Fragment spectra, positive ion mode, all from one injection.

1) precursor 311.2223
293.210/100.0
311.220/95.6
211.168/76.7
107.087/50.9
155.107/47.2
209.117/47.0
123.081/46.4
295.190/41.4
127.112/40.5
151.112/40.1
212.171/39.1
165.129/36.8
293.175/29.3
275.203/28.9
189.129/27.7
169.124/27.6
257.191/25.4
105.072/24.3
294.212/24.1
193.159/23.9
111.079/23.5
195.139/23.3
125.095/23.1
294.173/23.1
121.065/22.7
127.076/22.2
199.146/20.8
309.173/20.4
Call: The ion is C18H31O4+. Estimated probability 0.99. It comes off at 248 s.
Peak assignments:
121.065 C8H9O+
123.081 C8H11O+
127.076 C7H11O2+
127.112 C8H15O+
151.112 C10H15O+
155.107 C9H15O2+
193.159 C13H21O+
195.139 C12H19O2+
209.117 C12H17O3+
211.168 C13H23O2+
257.191 C18H25O+ (3 H2O lost)
293.210 C18H29O3+ (H2O lost)
295.190 C17H27O4+ (CH4 lost)
311.220 C18H31O4+ precursor

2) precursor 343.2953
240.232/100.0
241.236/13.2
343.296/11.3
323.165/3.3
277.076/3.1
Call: The ion is C19H39N2O3+. Likely class: Carboxylic acids and derivatives. Estimated probability 0.97. It comes off at 296 s.
Peak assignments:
240.232 C15H30NO+
343.296 C19H39N2O3+ precursor

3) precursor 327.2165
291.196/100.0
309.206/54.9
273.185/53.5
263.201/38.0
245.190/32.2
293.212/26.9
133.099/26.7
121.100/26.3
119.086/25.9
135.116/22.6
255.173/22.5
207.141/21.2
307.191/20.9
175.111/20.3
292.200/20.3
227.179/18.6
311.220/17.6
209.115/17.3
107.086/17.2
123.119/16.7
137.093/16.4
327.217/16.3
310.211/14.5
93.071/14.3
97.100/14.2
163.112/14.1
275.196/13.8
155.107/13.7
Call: The ion is C18H31O5+. Estimated probability 0.98. It comes off at 306 s.
Peak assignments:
93.071 C7H9+
97.100 C7H13+
107.086 C8H11+
119.086 C9H11+
135.116 C10H15+
155.107 C9H15O2+
163.112 C11H15O+
175.111 C12H15O+
227.179 C17H23+
245.190 C17H25O+ (CH6O4 lost)
263.201 C17H27O2+ (CH2O2 + H2O lost)
273.185 C18H25O2+ (3 H2O lost)
291.196 C18H27O3+ (2 H2O lost)
309.206 C18H29O4+ (H2O lost)
327.217 C18H31O5+ precursor

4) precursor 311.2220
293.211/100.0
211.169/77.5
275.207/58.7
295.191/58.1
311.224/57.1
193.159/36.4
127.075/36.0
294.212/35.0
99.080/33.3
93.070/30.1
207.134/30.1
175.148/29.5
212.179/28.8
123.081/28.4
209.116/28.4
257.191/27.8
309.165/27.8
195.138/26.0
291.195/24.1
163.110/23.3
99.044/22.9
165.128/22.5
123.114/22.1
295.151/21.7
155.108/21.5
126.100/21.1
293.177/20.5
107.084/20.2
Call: The ion is C18H31O4+. Estimated probability 0.99. It comes off at 247 s.
Peak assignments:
93.070 C7H9+
99.044 C5H7O2+
99.080 C6H11O+
123.081 C8H11O+
127.075 C7H11O2+
165.128 C11H17O+
175.148 C13H19+
193.159 C13H21O+
195.138 C12H19O2+
211.169 C13H23O2+
257.191 C18H25O+ (3 H2O lost)
293.211 C18H29O3+ (H2O lost)
295.191 C17H27O4+ (CH4 lost)
311.224 C18H31O4+ precursor

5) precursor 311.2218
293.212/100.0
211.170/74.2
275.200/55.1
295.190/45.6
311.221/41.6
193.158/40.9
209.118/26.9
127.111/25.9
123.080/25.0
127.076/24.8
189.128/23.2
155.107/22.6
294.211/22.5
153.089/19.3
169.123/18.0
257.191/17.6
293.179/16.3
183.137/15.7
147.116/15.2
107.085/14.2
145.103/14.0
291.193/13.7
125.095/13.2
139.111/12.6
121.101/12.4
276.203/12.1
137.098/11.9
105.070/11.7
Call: The ion is C18H31O4+. Estimated probability 0.96. It comes off at 249 s.
Peak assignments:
105.070 C8H9+
107.085 C8H11+
121.101 C9H13+
123.080 C8H11O+
125.095 C8H13O+
127.076 C7H11O2+
127.111 C8H15O+
139.111 C9H15O+
147.116 C11H15+
155.107 C9H15O2+
169.123 C10H17O2+
193.158 C13H21O+
209.118 C12H17O3+
211.170 C13H23O2+
257.191 C18H25O+ (3 H2O lost)
275.200 C18H27O2+ (2 H2O lost)
293.212 C18H29O3+ (H2O lost)
295.190 C17H27O4+ (CH4 lost)
311.221 C18H31O4+ precursor

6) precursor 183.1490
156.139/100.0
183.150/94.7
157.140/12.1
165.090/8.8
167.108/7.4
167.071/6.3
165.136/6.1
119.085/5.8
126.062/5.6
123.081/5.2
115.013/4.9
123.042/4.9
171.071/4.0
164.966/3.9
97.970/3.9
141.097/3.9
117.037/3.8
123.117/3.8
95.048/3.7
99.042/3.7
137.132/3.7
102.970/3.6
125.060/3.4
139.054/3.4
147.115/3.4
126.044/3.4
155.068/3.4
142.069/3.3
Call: C10H19N2O+; most likely C10H18N2O as [M+H]+. No structure assigned. Estimated probability 0.91. It comes off at 275 s.
Peak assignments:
119.085 C9H11+ (CH8N2O lost)
123.081 C8H11O+ (C2H8N2 lost)
156.139 C9H18NO+ (HCN lost)
183.150 C10H19N2O+ precursor

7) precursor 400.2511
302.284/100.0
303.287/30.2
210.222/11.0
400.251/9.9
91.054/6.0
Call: No confident match or formula. It comes off at 255 s.

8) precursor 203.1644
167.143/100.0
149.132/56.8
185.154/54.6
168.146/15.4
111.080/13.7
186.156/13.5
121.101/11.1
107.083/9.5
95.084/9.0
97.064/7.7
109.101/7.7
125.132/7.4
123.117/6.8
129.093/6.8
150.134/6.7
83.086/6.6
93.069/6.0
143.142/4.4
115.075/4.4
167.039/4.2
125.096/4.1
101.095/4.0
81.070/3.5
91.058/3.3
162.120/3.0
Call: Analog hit: 3-hydroxylauric acid | CCCCCCCCCC(O)CC(=O)O | [M+H]+ | delta -14.0157 | -CH2. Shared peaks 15, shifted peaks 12. Ion C11H23O3+, neutral C11H22O3. Likely change: one CH2 fewer (demethylated form or lower homolog). The formula is firmer than the structure. It comes off at 289 s.
Peak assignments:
81.070 C6H9+
83.086 C6H11+
93.069 C7H9+
97.064 C6H9O+
101.095 C6H13O+
109.101 C8H13+ (C3H10O3 lost)
111.080 C7H11O+ (C4H12O2 lost)
115.075 C6H11O2+ (C5H12O lost)
121.101 C9H13+ (C2H10O3 lost)
123.117 C9H15+ (C2H8O3 lost)
125.096 C8H13O+ (C3H10O2 lost)
125.132 C9H17+ (C2H6O3 lost)
143.142 C9H19O+ (C2H4O2 lost)
149.132 C11H17+ (3 H2O lost)
167.143 C11H19O+ (2 H2O lost)
185.154 C11H21O2+ (H2O lost)

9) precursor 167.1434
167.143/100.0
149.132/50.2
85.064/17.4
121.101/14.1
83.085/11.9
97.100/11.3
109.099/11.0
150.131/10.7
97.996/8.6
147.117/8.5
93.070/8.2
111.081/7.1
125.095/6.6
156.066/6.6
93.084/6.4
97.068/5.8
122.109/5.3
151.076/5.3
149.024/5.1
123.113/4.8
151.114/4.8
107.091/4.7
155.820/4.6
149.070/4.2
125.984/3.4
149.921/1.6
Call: The ion is C11H19O+. Possibly formed in the source. Estimated probability 0.99. It comes off at 291 s.
Peak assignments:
83.085 C6H11+ (C5H8O lost)
85.064 C5H9O+ (C6H10 lost)
93.070 C7H9+ (C4H10O lost)
97.100 C7H13+ (C4H6O lost)
111.081 C7H11O+ (C4H8 lost)
121.101 C9H13+ (C2H6O lost)
149.132 C11H17+ (H2O lost)
167.143 C11H19O+ precursor

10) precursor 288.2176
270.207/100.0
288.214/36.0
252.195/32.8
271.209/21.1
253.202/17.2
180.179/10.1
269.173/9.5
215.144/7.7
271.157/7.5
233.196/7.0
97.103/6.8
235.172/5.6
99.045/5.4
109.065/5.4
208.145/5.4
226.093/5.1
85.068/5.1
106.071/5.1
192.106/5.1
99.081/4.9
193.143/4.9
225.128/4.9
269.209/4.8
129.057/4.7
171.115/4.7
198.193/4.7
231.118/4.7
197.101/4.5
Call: The ion is C15H30NO4+. Estimated probability 0.98. It comes off at 259 s.
Peak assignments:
99.045 C5H7O2+
99.081 C6H11O+
109.065 C7H9O+
193.143 C9H21O4+ (C6H9N lost)
252.195 C15H26NO2+ (2 H2O lost)
270.207 C15H28NO3+ (H2O lost)
288.214 C15H30NO4+ precursor

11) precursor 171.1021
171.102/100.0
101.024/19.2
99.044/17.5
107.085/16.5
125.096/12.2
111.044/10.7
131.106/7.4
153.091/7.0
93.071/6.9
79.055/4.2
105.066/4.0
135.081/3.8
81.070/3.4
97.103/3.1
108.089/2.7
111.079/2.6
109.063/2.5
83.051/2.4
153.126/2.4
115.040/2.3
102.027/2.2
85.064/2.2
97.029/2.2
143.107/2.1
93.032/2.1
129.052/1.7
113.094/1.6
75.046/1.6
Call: The ion is C9H15O3+. Estimated probability 1.00. It comes off at 267 s.
Peak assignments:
79.055 C6H7+ (C3H8O3 lost)
81.070 C6H9+ (C3H6O3 lost)
85.064 C5H9O+ (C4H6O2 lost)
93.071 C7H9+ (C2H6O3 lost)
97.029 C5H5O2+ (C4H10O lost)
99.044 C5H7O2+ (C4H8O lost)
101.024 C4H5O3+ (C5H10 lost)
107.085 C8H11+ (CH2O2 + H2O lost)
111.044 C6H7O2+ (C3H8O lost)
115.040 C5H7O3+ (C4H8 lost)
125.096 C8H13O+ (CH2O2 lost)
135.081 C9H11O+ (2 H2O lost)
143.107 C8H15O2+ (CO lost)
153.091 C9H13O2+ (H2O lost)
171.102 C9H15O3+ precursor

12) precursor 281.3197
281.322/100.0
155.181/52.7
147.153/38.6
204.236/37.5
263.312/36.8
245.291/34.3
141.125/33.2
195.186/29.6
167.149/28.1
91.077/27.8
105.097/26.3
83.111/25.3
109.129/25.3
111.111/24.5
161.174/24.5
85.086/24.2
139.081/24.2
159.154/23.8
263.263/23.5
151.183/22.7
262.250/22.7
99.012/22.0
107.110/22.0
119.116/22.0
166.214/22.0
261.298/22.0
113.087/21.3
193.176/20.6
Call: Unknown. It comes off at 355 s.

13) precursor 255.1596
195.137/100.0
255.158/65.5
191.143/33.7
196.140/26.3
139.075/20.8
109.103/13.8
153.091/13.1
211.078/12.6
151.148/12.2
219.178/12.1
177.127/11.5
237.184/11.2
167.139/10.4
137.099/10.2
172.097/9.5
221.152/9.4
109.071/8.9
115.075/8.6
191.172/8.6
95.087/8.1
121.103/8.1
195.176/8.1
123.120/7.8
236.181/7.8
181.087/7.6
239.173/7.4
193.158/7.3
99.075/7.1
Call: The ion is C14H23O4+. Estimated probability 0.93. It comes off at 290 s.
Peak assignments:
95.087 C7H11+
115.075 C6H11O2+
139.075 C8H11O2+
151.148 C11H19+
153.091 C9H13O2+
177.127 C12H17O+ (C2H6O3 lost)
181.087 C10H13O3+ (C4H10O lost)
191.143 C13H19O+ (CH2O2 + H2O lost)
193.158 C13H21O+ (CH2O3 lost)
195.137 C12H19O2+ (C2H4O2 lost)
255.158 C14H23O4+ precursor

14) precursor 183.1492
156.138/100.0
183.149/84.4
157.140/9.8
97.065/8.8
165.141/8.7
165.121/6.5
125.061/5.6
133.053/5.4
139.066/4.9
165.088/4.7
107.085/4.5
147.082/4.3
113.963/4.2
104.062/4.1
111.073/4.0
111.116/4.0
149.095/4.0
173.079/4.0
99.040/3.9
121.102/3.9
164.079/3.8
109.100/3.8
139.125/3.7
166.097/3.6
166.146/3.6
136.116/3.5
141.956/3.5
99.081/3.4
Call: C10H19N2O+; most likely C10H18N2O as [M+H]+. No structure assigned. Estimated probability 0.93. It comes off at 276 s.
Peak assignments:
97.065 C6H9O+ (C4H10N2 lost)
107.085 C8H11+ (C2H8N2O lost)
156.138 C9H18NO+ (HCN lost)
183.149 C10H19N2O+ precursor

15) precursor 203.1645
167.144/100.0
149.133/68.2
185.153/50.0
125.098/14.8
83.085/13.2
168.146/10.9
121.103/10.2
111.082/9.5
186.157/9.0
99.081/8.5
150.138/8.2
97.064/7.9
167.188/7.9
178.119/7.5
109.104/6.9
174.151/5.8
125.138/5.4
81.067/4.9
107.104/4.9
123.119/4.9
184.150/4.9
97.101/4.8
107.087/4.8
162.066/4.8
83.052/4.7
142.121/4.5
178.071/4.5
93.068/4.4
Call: The ion is C11H23O3+. Another ion of the same compound would help confirm this. Estimated probability 0.98. It comes off at 292 s.
Peak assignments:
83.085 C6H11+
97.064 C6H9O+
97.101 C7H13+
99.081 C6H11O+
149.133 C11H17+ (3 H2O lost)
167.144 C11H19O+ (2 H2O lost)
185.153 C11H21O2+ (H2O lost)

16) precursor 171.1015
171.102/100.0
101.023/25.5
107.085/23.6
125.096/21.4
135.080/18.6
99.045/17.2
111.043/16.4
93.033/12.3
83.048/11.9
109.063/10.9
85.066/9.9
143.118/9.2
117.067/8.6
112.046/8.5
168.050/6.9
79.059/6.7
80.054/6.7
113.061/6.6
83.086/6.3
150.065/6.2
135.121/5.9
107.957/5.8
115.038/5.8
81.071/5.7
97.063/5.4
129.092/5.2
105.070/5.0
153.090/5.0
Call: The ion is C9H15O3+. Estimated probability 1.00. It comes off at 259 s.
Peak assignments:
81.071 C6H9+ (C3H6O3 lost)
83.048 C5H7O+ (C4H8O2 lost)
83.086 C6H11+ (C3H4O3 lost)
93.033 C6H5O+ (C3H10O2 lost)
99.045 C5H7O2+ (C4H8O lost)
101.023 C4H5O3+ (C5H10 lost)
105.070 C8H9+ (CH6O3 lost)
107.085 C8H11+ (CH2O2 + H2O lost)
111.043 C6H7O2+ (C3H8O lost)
113.061 C6H9O2+ (C3H6O lost)
125.096 C8H13O+ (CH2O2 lost)
129.092 C7H13O2+ (C2H2O lost)
135.080 C9H11O+ (2 H2O lost)
153.090 C9H13O2+ (H2O lost)
171.102 C9H15O3+ precursor

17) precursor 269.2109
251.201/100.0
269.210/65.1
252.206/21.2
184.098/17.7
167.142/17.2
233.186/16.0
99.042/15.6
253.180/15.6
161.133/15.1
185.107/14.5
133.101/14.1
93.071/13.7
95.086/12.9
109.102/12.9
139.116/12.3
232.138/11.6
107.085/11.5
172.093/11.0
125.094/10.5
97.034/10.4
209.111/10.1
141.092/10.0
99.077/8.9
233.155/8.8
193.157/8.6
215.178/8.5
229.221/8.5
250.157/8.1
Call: The ion is C16H29O3+. Estimated probability 0.91. It comes off at 296 s.
Peak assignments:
93.071 C7H9+
95.086 C7H11+
107.085 C8H11+
109.102 C8H13+
133.101 C10H13+
167.142 C11H19O+
193.157 C13H21O+ (C3H8O2 lost)
251.201 C16H27O2+ (H2O lost)
253.180 C15H25O3+ (CH4 lost)
269.210 C16H29O3+ precursor

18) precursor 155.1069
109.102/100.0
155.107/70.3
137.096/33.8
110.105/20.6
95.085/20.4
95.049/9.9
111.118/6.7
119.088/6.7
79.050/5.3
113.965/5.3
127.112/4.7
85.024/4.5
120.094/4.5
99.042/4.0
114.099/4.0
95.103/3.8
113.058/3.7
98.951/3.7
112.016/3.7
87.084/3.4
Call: C9H15O2+; most likely C9H14O2 as [M+H]+. No structure assigned. Estimated probability 0.95. It comes off at 280 s.
Peak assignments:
95.049 C6H7O+ (C3H8O lost)
95.085 C7H11+ (C2H4O2 lost)
109.102 C8H13+ (CH2O2 lost)
111.118 C8H15+ (CO2 lost)
127.112 C8H15O+ (CO lost)
137.096 C9H13O+ (H2O lost)
155.107 C9H15O2+ precursor
Candidates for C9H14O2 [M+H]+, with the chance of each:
2-nonen-4-olide, CCCCCC1C=CC(=O)O1: 0.43
2-butan-2-yl-2,3-dihydropyran-6-one, CCC(C)C1CC=CC(=O)O1: 0.05
2-butyl-3-methyl-2H-furan-5-one, CCCCC1OC(=O)C=C1C: 0.03
not listed: 0.49

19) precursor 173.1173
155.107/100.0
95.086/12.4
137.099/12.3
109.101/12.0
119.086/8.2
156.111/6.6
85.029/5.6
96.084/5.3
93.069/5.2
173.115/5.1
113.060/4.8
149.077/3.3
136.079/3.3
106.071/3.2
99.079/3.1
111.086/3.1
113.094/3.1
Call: C9H17O3+; most likely C9H16O3 as [M+H]+. No structure assigned. Estimated probability 0.94. It comes off at 249 s.
Peak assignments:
85.029 C4H5O2+ (C5H12O lost)
93.069 C7H9+ (C2H8O3 lost)
95.086 C7H11+ (C2H6O3 lost)
109.101 C8H13+ (CH2O2 + H2O lost)
113.060 C6H9O2+ (C3H8O lost)
119.086 C9H11+ (3 H2O lost)
155.107 C9H15O2+ (H2O lost)
Candidates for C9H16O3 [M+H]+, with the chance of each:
4-oxononanoic acid, CCCCCC(=O)CCC(=O)O: 0.20
6-(2-hydroxybutyl)oxan-2-one, CCC(O)CC1CCCC(=O)O1: 0.06
not listed: 0.74

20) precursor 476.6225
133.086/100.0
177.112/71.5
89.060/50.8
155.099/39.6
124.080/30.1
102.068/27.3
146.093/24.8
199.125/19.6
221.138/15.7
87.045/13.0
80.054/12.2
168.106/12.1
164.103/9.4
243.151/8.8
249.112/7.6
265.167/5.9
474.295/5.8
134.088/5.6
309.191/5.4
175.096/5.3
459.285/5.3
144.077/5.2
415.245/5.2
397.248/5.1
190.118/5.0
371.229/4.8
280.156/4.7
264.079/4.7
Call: Not annotated. It comes off at 245 s.

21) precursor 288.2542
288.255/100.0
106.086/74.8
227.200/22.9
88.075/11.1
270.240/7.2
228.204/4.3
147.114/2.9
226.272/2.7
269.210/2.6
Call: Lauryl diethanolamide, CCCCCCCCCCCC(=O)N(CCO)CCO or a close isomer (C16H33NO3, [M+H]+). Estimated probability 0.93. It comes off at 334 s.
Peak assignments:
88.075 C4H10NO+
106.086 C4H12NO2+
227.200 C14H27O2+ (C2H7NO lost)
288.255 C16H34NO3+ precursor
Candidates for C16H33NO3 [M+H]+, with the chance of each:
Lauryl diethanolamide, CCCCCCCCCCCC(=O)N(CCO)CCO: 0.15
not listed: 0.85

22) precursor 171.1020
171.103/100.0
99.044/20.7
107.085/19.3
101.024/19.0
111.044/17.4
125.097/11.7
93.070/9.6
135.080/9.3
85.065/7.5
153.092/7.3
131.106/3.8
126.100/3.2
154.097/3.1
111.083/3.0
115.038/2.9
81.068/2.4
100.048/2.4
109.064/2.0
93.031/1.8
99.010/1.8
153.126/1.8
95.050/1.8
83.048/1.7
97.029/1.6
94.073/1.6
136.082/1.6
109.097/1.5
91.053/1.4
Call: The ion is C9H15O3+. Estimated probability 1.00. It comes off at 266 s.
Peak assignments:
85.065 C5H9O+ (C4H6O2 lost)
93.070 C7H9+ (C2H6O3 lost)
97.029 C5H5O2+ (C4H10O lost)
99.044 C5H7O2+ (C4H8O lost)
101.024 C4H5O3+ (C5H10 lost)
107.085 C8H11+ (CH2O2 + H2O lost)
109.064 C7H9O+ (C2H6O2 lost)
111.044 C6H7O2+ (C3H8O lost)
125.097 C8H13O+ (CH2O2 lost)
135.080 C9H11O+ (2 H2O lost)
153.092 C9H13O2+ (H2O lost)
171.103 C9H15O3+ precursor

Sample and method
Listed for the study as a whole: Homo sapiens, environmental samples
Acquired on: maXis
Preparation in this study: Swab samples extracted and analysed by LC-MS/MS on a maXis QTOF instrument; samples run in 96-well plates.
Material: house floor surface
Dataset: Amazon skin and environmental samples
